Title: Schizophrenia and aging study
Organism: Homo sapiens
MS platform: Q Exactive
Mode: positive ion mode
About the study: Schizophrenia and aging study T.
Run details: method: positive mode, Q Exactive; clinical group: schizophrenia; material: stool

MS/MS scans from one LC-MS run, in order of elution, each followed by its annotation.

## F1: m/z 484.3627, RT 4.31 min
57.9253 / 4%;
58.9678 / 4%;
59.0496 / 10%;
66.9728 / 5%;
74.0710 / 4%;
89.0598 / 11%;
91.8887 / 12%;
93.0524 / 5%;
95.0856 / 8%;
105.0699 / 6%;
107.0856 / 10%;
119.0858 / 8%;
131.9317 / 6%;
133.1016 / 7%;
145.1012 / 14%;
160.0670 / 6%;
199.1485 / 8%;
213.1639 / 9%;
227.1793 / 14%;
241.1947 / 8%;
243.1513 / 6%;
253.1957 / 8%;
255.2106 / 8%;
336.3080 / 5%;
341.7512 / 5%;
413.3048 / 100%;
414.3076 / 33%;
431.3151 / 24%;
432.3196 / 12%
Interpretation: Ion C27H50NO6+, likely [M+NH4]+ of C27H46O6; structure open. Class: Steroids and steroid derivatives. Confidence 0.91.
Peak assignments: 431.3151 C27H43O4+; 413.3048 C27H41O3+; 255.2106 C19H27+; 253.1957 C19H25+; 241.1947 C18H25+; 227.1793 C17H23+; 213.1639 C16H21+; 199.1485 C15H19+; 145.1012 C11H13+; 133.1016 C10H13+; 119.0858 C9H11+; 107.0856 C8H11+; 105.0699 C8H9+; 95.0856 C7H11+; 59.0496 C3H7O+
Possible structures for C27H46O6 [M+NH4]+ (probability): 0.13 CC(CCC(O)C(C)C(=O)O)C1CCC2C3C(O)CC4CC(O)CCC4(C)C3CC(O)C12C; 0.11 CC(CCCC(C)(O)C(=O)O)C1CCC2C3C(O)CC4CC(O)CCC4(C)C3CC(O)C12C; 0.03 CC(CCC(O)C(C)C(=O)O)C1C(O)CC2C3C(O)CC4CC(O)CCC4(C)C3CCC21C; 0.73 other

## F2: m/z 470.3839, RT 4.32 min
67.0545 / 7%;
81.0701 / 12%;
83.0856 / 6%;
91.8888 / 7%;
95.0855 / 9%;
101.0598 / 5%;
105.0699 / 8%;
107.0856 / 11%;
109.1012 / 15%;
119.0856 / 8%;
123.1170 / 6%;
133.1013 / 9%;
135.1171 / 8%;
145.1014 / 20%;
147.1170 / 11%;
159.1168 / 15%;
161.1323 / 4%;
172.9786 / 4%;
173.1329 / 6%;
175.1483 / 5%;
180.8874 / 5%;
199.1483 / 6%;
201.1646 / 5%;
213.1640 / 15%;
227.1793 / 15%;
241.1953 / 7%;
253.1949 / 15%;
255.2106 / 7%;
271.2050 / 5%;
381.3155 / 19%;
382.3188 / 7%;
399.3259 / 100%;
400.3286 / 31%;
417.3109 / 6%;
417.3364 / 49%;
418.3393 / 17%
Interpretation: Ion C27H52NO5+, likely [M+NH4]+ of C27H48O5; structure open. Class: Steroids and steroid derivatives. Confidence 0.96.
Peak assignments: 417.3364 C27H45O3+; 399.3259 C27H43O2+; 381.3155 C27H41O+; 255.2106 C19H27+; 253.1949 C19H25+; 241.1953 C18H25+; 227.1793 C17H23+; 213.1640 C16H21+; 201.1646 C15H21+; 199.1483 C15H19+; 175.1483 C13H19+; 173.1329 C13H17+; 161.1323 C12H17+; 159.1168 C12H15+; 147.1170 C11H15+; 145.1014 C11H13+; 135.1171 C10H15+; 133.1013 C10H13+; 123.1170 C9H15+; 119.0856 C9H11+; 109.1012 C8H13+; 107.0856 C8H11+; 105.0699 C8H9+; 101.0598 C5H9O2+; 95.0855 C7H11+; 83.0856 C6H11+; 81.0701 C6H9+; 67.0545 C5H7+
Possible structures for C27H48O5 [M+NH4]+ (probability): 0.14 5beta-Bufol, CC(CCCC(C)(O)CO)C1CCC2C3C(O)CC4CC(O)CCC4(C)C3CC(O)C12C; 0.08 5b-Cholestane-3a,7a,12a,24,25-pentol, CC(CCC(O)C(C)(C)O)C1CCC2C3C(O)CC4CC(O)CCC4(C)C3CC(O)C12C; 0.05 5b-Cholestane-3a,7a,12a,23R,25-pentol, CC(CC(O)CC(C)(C)O)C1CCC2C3C(O)CC4CC(O)CCC4(C)C3CC(O)C12C; 0.04 5beta-cholestane-3alpha,7alpha,12alpha,24,26-pentol, CC(CO)C(O)CCC(C)C1CCC2C3C(O)CC4CC(O)CCC4(C)C3CC(O)C12C; 0.69 other

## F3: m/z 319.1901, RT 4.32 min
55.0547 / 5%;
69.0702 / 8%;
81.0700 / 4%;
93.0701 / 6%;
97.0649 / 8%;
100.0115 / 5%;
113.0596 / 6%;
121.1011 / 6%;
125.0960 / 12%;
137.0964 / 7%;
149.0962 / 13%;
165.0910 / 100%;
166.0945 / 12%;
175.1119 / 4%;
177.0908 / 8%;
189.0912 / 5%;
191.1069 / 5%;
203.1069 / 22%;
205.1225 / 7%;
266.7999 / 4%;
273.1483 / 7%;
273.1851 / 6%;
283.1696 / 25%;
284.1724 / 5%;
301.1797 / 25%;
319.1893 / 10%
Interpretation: The ion is C19H27O4+. Confidence 1.00.
Peak assignments: 319.1893 C19H27O4+ precursor; 301.1797 C19H25O3+; 283.1696 C19H23O2+; 273.1851 C18H25O2+; 273.1483 C17H21O3+; 205.1225 C13H17O2+; 203.1069 C13H15O2+; 191.1069 C12H15O2+; 189.0912 C12H13O2+; 177.0908 C11H13O2+; 175.1119 C12H15O+; 165.0910 C10H13O2+; 149.0962 C10H13O+; 137.0964 C9H13O+; 125.0960 C8H13O+; 121.1011 C9H13+; 113.0596 C6H9O2+; 97.0649 C6H9O+; 93.0701 C7H9+; 81.0700 C6H9+; 69.0702 C5H9+; 55.0547 C4H7+

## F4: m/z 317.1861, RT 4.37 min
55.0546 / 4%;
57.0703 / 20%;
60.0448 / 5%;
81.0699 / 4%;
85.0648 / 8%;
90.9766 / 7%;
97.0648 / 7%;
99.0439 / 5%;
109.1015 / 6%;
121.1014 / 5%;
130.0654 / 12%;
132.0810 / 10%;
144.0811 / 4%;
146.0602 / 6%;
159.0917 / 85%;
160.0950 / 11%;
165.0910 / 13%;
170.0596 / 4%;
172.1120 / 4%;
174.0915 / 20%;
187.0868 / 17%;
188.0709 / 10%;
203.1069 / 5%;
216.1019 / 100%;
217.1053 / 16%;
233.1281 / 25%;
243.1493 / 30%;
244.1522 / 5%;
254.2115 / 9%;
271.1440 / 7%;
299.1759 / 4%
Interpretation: Ion C18H25N2O3+, likely [M+H]+ of C18H24N2O3; structure open. Class: Carboxylic acids and derivatives. Confidence 0.99.
Peak assignments: 299.1759 C18H23N2O2+; 271.1440 C16H19N2O2+; 243.1493 C15H19N2O+; 233.1281 C13H17N2O2+; 216.1019 C13H14NO2+; 203.1069 C13H15O2+; 188.0709 C11H10NO2+; 187.0868 C11H11N2O+; 174.0915 C11H12NO+; 172.1120 C12H14N+; 170.0596 C11H8NO+; 165.0910 C10H13O2+; 159.0917 C10H11N2+; 146.0602 C9H8NO+; 144.0811 C10H10N+; 132.0810 C9H10N+; 130.0654 C9H8N+; 121.1014 C9H13+; 109.1015 C8H13+; 99.0439 C5H7O2+; 97.0648 C6H9O+; 85.0648 C5H9O+; 81.0699 C6H9+; 60.0448 C2H6NO+; 57.0703 C4H9+; 55.0546 C4H7+
Possible structures for C18H24N2O3 [M+H]+ (probability): 0.09 CCCCC(=O)NC(Cc1c[nH]c2ccccc12)C(=O)OCC (in silico); 0.07 CCOC(=O)C(Cc1c[nH]c2ccccc12)NC(=O)CC(C)C (in silico); 0.84 other

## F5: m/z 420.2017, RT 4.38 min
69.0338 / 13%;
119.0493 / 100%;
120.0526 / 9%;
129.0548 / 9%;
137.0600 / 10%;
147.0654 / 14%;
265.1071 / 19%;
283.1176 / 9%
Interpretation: Ion C22H30NO7+, likely [M+NH4]+ of C22H26O7; structure open. Class: Benzene and substituted derivatives. Confidence 0.98.
Peak assignments: 283.1176 C14H19O6+; 265.1071 C14H17O5+; 147.0654 C6H11O4+; 137.0600 C8H9O2+; 129.0548 C6H9O3+; 119.0493 C8H7O+; 69.0338 C4H5O+
